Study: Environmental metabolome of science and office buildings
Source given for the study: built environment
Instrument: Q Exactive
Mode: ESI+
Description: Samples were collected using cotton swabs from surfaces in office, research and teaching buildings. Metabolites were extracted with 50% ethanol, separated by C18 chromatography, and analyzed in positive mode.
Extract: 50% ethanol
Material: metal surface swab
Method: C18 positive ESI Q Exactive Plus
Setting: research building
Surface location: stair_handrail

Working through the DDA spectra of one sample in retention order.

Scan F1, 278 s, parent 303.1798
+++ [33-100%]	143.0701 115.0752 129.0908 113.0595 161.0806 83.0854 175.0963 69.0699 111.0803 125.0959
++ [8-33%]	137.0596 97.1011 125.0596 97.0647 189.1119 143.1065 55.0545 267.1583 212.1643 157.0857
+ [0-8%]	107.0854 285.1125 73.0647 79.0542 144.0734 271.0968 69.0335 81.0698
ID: Peaks explained: 143.0701 C7H11O3+, 115.0752 C6H11O2+. C15H27O6+; most likely C15H26O6 as [M+H]+. No structure assigned. Estimated probability 0.91.

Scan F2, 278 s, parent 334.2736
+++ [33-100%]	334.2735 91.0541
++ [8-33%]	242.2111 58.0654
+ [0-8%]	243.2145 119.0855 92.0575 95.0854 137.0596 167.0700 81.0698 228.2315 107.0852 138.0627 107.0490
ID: Fragments: 242.2111 C14H28NO2+, 119.0855 C9H11+, 91.0541 C7H7+, 58.0654 C3H8N+. C21H36NO2+; most likely C21H36NO2 as [M]+. No structure assigned. Likely class: Benzene and substituted derivatives. Estimated probability 0.97.
Chance of each structure for C21H36NO2 [M]+: C[N+](C)(CCCCCCCCCCCC(=O)O)Cc1ccccc1 (in silico) 20% | not listed 80%

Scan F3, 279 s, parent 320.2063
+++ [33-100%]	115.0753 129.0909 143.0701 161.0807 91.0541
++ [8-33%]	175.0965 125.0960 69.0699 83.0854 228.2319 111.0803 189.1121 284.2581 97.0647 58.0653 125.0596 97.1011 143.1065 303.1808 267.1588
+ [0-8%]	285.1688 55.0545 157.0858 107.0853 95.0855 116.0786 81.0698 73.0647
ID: Main product ions: 161.0807 C7H13O4+, 143.0701 C7H11O3+, 129.0909 C7H13O2+, 115.0753 C6H11O2+. The ion is C15H30NO6+. Estimated probability 0.98.

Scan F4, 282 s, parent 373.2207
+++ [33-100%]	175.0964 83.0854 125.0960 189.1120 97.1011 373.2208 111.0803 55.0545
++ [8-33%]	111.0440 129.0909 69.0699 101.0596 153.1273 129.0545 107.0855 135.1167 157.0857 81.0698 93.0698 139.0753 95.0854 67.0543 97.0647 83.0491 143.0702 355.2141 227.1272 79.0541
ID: Main product ions: 175.0964 C8H15O4+, 83.0854 C6H11+. Formula C19H32O7 ([M+H]+), rings plus double bonds: 4. No structure assigned.

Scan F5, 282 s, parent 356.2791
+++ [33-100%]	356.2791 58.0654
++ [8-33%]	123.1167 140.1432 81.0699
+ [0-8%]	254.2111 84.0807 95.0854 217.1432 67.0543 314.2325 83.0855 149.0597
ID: Assigned ions: 140.1432 C9H18N+, 123.1167 C9H15+, 58.0654 C3H8N+. The ion is C20H38NO4+. Likely class: Fatty Acyls. Estimated probability 1.00.

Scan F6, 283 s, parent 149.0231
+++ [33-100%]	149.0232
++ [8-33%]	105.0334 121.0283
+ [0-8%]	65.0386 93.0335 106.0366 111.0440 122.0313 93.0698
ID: The ion is C8H5O3+. Estimated probability 1.00.

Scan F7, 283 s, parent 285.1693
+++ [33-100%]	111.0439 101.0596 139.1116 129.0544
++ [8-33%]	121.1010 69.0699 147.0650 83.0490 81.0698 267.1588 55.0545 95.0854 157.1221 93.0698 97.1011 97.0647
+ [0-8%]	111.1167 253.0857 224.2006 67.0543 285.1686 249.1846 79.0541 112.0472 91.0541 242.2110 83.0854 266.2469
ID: Peaks explained: 139.1116 C9H15O+, 111.0439 C6H7O2+, 101.0596 C5H9O2+. The ion is C15H25O5+. Estimated probability 0.99.

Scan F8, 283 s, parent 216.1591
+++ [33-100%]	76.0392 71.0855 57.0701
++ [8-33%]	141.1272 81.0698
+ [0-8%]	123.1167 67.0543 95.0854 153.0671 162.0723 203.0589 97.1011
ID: Main product ions: 76.0392 C2H6NO2+, 71.0855 C5H11+. C11H22NO3+; most likely C11H21NO3 as [M+H]+. No structure assigned. Estimated probability 0.98.
Chance of each structure for C11H21NO3 [M+H]+: N-Nonanoylglycine, CCCCCCCCC(=O)NCC(=O)O 25% | not listed 75%

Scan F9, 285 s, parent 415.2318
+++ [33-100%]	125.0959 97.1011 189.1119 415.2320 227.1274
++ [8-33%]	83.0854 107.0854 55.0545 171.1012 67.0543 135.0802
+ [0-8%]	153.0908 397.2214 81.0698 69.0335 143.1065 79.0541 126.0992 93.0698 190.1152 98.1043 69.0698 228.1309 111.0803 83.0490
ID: Peaks explained: 189.1119 C9H17O4+, 125.0959 C8H13O+, 97.1011 C7H13+. The ion is C21H35O8+. Estimated probability 0.94.

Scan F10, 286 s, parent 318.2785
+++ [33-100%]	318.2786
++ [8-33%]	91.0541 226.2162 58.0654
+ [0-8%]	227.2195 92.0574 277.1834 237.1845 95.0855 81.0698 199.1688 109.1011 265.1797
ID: The ion is C21H36NO+. Estimated probability 1.00.

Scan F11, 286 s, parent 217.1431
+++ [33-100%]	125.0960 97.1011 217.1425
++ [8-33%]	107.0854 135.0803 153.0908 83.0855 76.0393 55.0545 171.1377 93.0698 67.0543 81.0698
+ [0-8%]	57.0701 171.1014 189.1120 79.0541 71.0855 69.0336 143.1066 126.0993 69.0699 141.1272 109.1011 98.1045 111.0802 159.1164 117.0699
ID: The ion is C11H21O4+. Estimated probability 1.00.

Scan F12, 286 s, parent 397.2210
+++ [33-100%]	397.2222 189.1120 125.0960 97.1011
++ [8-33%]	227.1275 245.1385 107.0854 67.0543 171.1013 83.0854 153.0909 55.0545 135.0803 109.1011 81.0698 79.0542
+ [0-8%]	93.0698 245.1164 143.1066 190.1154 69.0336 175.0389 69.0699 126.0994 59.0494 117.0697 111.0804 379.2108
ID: Tentative composition C21H33O7+. Another ion of the same compound would help confirm this. Estimated probability 0.84.
